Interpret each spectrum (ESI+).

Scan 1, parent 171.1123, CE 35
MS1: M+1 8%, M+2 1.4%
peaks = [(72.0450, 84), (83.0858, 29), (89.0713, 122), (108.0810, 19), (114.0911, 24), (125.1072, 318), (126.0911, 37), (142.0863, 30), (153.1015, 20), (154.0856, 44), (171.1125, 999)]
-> Ion formula C8H15N2O2+; adduct and structure open. Eluted at 17.7 min.
Peak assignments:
  171.1125: precursor
  154.0856: C8H12NO2+
  153.1015: C8H13N2O+
  142.0863: C7H12NO2+
  126.0911: C7H12NO+
  125.1072: C7H13N2+
  114.0911: C6H12NO+
  108.0810: C7H10N+
  89.0713: C3H9N2O+
  83.0858: C6H11+
  72.0450: C3H6NO+
Ranked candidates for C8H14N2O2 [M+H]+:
  1,5-diazecane-2,6-dione, O=C1CCCCNC(=O)CCN1: 10%
  none of these: 90%

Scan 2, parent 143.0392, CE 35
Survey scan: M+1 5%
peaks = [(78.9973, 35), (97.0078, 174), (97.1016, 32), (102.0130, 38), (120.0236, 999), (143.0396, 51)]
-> No confident match or formula. Eluted at 17.8 min.

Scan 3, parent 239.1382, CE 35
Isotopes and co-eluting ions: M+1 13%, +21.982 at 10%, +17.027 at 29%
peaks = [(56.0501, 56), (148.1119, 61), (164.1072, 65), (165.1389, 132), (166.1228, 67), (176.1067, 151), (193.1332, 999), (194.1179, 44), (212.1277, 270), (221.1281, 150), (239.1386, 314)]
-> Ion formula C12H19N2O3+; adduct and structure open. Class: Carboxylic acids and derivatives. Eluted at 17.9 min.
Peak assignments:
  239.1386: precursor
  221.1281: C12H17N2O2+
  212.1277: C11H18NO3+
  194.1179: C11H16NO2+
  193.1332: C11H17N2O+
  176.1067: C11H14NO+
  166.1228: C10H16NO+
  165.1389: C10H17N2+
  164.1072: C10H14NO+
  148.1119: C10H14N+
  56.0501: C3H6N+
Ranked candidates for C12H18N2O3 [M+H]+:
  O=C(O)C1C2CNCC(C2)C2CCCC(=O)N21: 4%
  2-amino-6-(2-formyl-5-methylpyrrol-1-yl)hexanoic acid, Cc1ccc(C=O)n1CCCCC(N)C(=O)O (in silico): 4%
  O=C(O)C1CC2(CN1)CC1(CCCC1)NC2=O: 3%
  none of these: 89%

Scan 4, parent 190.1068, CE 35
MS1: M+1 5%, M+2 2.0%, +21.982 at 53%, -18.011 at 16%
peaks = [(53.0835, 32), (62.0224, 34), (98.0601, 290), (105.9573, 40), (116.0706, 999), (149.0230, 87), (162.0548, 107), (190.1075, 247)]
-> Ion formula C8H16NO4+; adduct and structure open. Class: Carboxylic acids and derivatives. Eluted at 17.9 min.
Peak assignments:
  190.1075: precursor
  116.0706: C5H10NO2+
  98.0601: C5H8NO+

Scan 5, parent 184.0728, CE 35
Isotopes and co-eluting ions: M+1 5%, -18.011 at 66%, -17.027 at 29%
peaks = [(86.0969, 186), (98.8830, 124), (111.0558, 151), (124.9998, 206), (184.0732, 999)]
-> Ion formula C5H15NO4P+; adduct and structure open. Class: Organic phosphoric acids and derivatives. Eluted at 18.0 min.
Peak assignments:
  184.0732: precursor
  124.9998: C2H6O4P+
  86.0969: C5H12N+

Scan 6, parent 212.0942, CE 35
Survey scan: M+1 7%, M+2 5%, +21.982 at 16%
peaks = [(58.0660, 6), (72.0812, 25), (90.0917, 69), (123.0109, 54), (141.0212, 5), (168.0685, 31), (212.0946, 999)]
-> Ion formula C7H18NO4S+; adduct and structure open. Class: Organic sulfonic acids and derivatives. Eluted at 18.3 min.
Peak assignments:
  212.0946: precursor
  168.0685: C5H14NO3S+
  141.0212: C3H9O4S+
  123.0109: C3H7O3S+
  90.0917: C4H12NO+
  72.0812: C4H10N+
  58.0660: C3H8N+

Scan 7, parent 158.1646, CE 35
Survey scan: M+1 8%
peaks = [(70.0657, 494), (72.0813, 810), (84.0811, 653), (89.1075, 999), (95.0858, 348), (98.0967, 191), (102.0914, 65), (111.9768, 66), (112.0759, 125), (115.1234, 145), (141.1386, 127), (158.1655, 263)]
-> Ion C8H20N3+, likely [M+H]+ of C8H19N3; structure open. Class: Organonitrogen compounds. Eluted at 18.3 min.
Peak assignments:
  158.1655: precursor
  141.1386: C8H17N2+
  115.1234: C6H15N2+
  98.0967: C6H12N+
  89.1075: C4H13N2+
  84.0811: C5H10N+
  72.0813: C4H10N+
  70.0657: C4H8N+
Ranked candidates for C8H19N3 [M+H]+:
  NCC=CCNCCCCN (in silico): 15%
  CNCCCNCC=CCN (in silico): 3%
  none of these: 82%

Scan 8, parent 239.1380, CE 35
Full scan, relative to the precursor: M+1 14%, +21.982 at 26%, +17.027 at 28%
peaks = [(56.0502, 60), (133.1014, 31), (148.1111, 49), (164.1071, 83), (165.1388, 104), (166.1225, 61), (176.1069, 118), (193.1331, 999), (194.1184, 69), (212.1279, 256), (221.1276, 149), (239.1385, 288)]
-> Ion formula C12H19N2O3+; adduct and structure open. Class: Carboxylic acids and derivatives. Eluted at 18.3 min.
Peak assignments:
  239.1385: precursor
  221.1276: C12H17N2O2+
  212.1279: C11H18NO3+
  194.1184: C11H16NO2+
  193.1331: C11H17N2O+
  176.1069: C11H14NO+
  166.1225: C10H16NO+
  165.1388: C10H17N2+
  164.1071: C10H14NO+
  148.1111: C10H14N+
  56.0502: C3H6N+
Ranked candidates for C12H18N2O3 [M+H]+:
  O=C(O)C1C2CNCC(C2)C2CCCC(=O)N21: 4%
  2-amino-6-(2-formyl-5-methylpyrrol-1-yl)hexanoic acid, Cc1ccc(C=O)n1CCCCC(N)C(=O)O (in silico): 4%
  O=C(O)C1CC2(CN1)CC1(CCCC1)NC2=O: 3%
  none of these: 89%

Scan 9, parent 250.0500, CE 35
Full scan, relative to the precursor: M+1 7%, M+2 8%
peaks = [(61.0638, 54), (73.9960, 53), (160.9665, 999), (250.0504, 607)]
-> Ion formula C7H17KNO4S+; adduct and structure open. This ion alone may not settle the call. Eluted at 18.6 min.
Peak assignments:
  250.0504: precursor
  160.9665: C3H6KO3S+
  61.0638: C3H9O+

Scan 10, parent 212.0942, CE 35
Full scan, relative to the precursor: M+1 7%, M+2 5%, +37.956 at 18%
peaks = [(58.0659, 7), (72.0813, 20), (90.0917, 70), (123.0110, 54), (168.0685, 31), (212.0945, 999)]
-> Ion formula C7H18NO4S+; adduct and structure open. Class: Organic sulfonic acids and derivatives. Eluted at 18.7 min.
Peak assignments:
  212.0945: precursor
  168.0685: C5H14NO3S+
  123.0110: C3H7O3S+
  90.0917: C4H12NO+
  72.0813: C4H10N+
  58.0659: C3H8N+

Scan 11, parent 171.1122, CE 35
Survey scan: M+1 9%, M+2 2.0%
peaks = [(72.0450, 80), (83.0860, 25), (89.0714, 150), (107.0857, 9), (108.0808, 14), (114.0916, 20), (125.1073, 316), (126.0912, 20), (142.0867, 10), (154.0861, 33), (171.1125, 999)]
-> Ion formula C8H15N2O2+; adduct and structure open. Eluted at 18.7 min.
Peak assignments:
  171.1125: precursor
  154.0861: C8H12NO2+
  126.0912: C7H12NO+
  125.1073: C7H13N2+
  114.0916: C6H12NO+
  108.0808: C7H10N+
  89.0714: C3H9N2O+
  83.0860: C6H11+
  72.0450: C3H6NO+
Ranked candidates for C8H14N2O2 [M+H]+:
  1,5-diazecane-2,6-dione, O=C1CCCCNC(=O)CCN1: 10%
  none of these: 90%

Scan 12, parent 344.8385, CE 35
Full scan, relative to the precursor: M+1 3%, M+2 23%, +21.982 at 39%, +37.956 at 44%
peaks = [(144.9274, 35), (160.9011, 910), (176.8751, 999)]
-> Not annotated. Eluted at 18.8 min.

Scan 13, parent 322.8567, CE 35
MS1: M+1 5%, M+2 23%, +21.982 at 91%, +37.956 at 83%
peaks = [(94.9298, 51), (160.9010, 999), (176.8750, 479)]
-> Unknown. Eluted at 18.8 min.

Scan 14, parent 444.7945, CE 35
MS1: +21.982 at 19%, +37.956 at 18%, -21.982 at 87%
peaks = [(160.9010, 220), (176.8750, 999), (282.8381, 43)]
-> Unassigned. Eluted at 18.8 min.

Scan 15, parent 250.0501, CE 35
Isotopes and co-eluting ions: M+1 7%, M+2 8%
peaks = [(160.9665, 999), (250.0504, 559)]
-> Ion formula C7H17KNO4S+; adduct and structure open. This ion alone may not settle the call. Eluted at 19.0 min.
Peak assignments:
  250.0504: precursor
  160.9665: C3H6KO3S+

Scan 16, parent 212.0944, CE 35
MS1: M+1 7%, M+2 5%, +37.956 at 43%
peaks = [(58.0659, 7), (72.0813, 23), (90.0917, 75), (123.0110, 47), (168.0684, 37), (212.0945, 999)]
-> Ion formula C7H18NO4S+; adduct and structure open. Class: Organic sulfonic acids and derivatives. Eluted at 19.1 min.
Peak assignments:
  212.0945: precursor
  168.0684: C5H14NO3S+
  123.0110: C3H7O3S+
  90.0917: C4H12NO+
  72.0813: C4H10N+
  58.0659: C3H8N+
Ranked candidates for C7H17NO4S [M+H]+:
  C[N+](C)(CCO)CCCS(=O)(=O)[O-]: 30%
  none of these: 70%

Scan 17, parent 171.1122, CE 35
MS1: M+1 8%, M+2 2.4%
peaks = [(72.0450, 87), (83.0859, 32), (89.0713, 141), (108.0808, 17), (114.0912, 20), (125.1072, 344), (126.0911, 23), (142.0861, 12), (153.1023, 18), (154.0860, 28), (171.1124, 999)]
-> Ion formula C8H15N2O2+; adduct and structure open. Eluted at 19.1 min.
Peak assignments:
  171.1124: precursor
  154.0860: C8H12NO2+
  153.1023: C8H13N2O+
  126.0911: C7H12NO+
  125.1072: C7H13N2+
  114.0912: C6H12NO+
  108.0808: C7H10N+
  89.0713: C3H9N2O+
  83.0859: C6H11+
  72.0450: C3H6NO+
Ranked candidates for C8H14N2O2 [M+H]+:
  1,5-diazecane-2,6-dione, O=C1CCCCNC(=O)CCN1: 10%
  none of these: 90%

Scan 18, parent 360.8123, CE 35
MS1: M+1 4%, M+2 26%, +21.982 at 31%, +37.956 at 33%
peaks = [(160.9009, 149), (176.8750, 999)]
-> Not annotated. Eluted at 19.2 min.

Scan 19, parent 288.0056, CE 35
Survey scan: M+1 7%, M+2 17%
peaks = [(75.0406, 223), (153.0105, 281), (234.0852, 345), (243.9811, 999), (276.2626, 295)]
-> No annotation. Eluted at 19.2 min.

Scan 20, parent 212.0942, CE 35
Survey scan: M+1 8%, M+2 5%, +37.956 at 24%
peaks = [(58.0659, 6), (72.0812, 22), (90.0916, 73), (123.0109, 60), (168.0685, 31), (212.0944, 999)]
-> Ion formula C7H18NO4S+; adduct and structure open. Class: Organic sulfonic acids and derivatives. Eluted at 19.5 min.
Peak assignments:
  212.0944: precursor
  168.0685: C5H14NO3S+
  123.0109: C3H7O3S+
  90.0916: C4H12NO+
  72.0812: C4H10N+
  58.0659: C3H8N+

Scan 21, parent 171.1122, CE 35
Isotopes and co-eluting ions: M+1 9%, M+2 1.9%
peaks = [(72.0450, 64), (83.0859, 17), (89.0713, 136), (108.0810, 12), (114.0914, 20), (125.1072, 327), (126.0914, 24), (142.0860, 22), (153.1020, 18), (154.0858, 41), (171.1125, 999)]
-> Ion formula C8H15N2O2+; adduct and structure open. Eluted at 19.5 min.
Peak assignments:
  171.1125: precursor
  154.0858: C8H12NO2+
  153.1020: C8H13N2O+
  142.0860: C7H12NO2+
  126.0914: C7H12NO+
  125.1072: C7H13N2+
  114.0914: C6H12NO+
  89.0713: C3H9N2O+
  83.0859: C6H11+
  72.0450: C3H6NO+
Ranked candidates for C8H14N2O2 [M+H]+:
  1,5-diazecane-2,6-dione, O=C1CCCCNC(=O)CCN1: 10%
  none of these: 90%

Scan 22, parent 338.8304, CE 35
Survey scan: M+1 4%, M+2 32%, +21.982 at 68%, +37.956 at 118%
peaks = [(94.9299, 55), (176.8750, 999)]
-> Not annotated. Eluted at 19.6 min.

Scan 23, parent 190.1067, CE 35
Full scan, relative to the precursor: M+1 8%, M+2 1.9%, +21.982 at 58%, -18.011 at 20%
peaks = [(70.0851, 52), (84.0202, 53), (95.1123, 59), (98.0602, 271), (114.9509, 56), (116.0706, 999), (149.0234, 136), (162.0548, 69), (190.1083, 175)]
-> Ion formula C8H16NO4+; adduct and structure open. Class: Carboxylic acids and derivatives. Eluted at 19.6 min.
Peak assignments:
  190.1083: precursor
  116.0706: C5H10NO2+
  98.0602: C5H8NO+

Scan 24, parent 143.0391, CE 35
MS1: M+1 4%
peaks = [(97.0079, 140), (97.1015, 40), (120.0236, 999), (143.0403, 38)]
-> No confident match or formula. Eluted at 19.6 min.

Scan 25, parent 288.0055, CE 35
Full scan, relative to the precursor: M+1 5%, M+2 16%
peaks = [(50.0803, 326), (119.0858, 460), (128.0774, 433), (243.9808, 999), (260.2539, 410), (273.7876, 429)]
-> Unassigned. Eluted at 19.6 min.

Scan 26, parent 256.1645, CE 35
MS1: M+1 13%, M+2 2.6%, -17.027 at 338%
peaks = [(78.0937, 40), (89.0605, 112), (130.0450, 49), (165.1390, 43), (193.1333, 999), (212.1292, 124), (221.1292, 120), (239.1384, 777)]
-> Ion C12H22N3O3+, likely [M+NH4]+ of C12H18N2O3; structure open. Eluted at 19.8 min.
Peak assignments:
  239.1384: C12H19N2O3+
  221.1292: C12H17N2O2+
  212.1292: C11H18NO3+
  193.1333: C11H17N2O+
  165.1390: C10H17N2+

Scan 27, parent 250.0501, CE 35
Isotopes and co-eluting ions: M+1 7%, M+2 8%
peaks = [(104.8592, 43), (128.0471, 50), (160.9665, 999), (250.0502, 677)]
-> Ion formula C7H17KNO4S+; adduct and structure open. This ion alone may not settle the call. Eluted at 19.8 min.
Peak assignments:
  250.0502: precursor
  160.9665: C3H6KO3S+
  128.0471: C4H11KNO+

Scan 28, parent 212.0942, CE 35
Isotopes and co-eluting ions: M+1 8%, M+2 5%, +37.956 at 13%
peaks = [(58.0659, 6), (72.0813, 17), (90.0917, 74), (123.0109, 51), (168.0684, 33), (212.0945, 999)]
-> Ion formula C7H18NO4S+; adduct and structure open. Class: Organic sulfonic acids and derivatives. Eluted at 19.9 min.
Peak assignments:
  212.0945: precursor
  168.0684: C5H14NO3S+
  123.0109: C3H7O3S+
  90.0917: C4H12NO+
  72.0813: C4H10N+
  58.0659: C3H8N+

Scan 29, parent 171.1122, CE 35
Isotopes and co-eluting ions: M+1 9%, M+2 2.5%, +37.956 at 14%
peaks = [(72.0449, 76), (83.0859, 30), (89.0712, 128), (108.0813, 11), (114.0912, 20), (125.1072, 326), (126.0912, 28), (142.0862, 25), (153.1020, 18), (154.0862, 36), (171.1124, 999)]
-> Ion formula C8H15N2O2+; adduct and structure open. Eluted at 19.9 min.
Peak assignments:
  171.1124: precursor
  154.0862: C8H12NO2+
  153.1020: C8H13N2O+
  142.0862: C7H12NO2+
  126.0912: C7H12NO+
  125.1072: C7H13N2+
  114.0912: C6H12NO+
  89.0712: C3H9N2O+
  83.0859: C6H11+
  72.0449: C3H6NO+
Ranked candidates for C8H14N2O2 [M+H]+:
  1,5-diazecane-2,6-dione, O=C1CCCCNC(=O)CCN1: 10%
  none of these: 90%

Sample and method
Species: Mus musculus
Mass spectrometer: Thermo Q Exactive Orbitrap
Sample metadata: genotype: wild type dam; health: normal pregnancy (euglycemic); material: fetal brain; treatment: 13C-glucose infusion of dam for 3 hours; time: embryonic day 12; chromatography: HILIC; SeQuant ZIC-HILIC (150 x 2.1mm,5um)
Data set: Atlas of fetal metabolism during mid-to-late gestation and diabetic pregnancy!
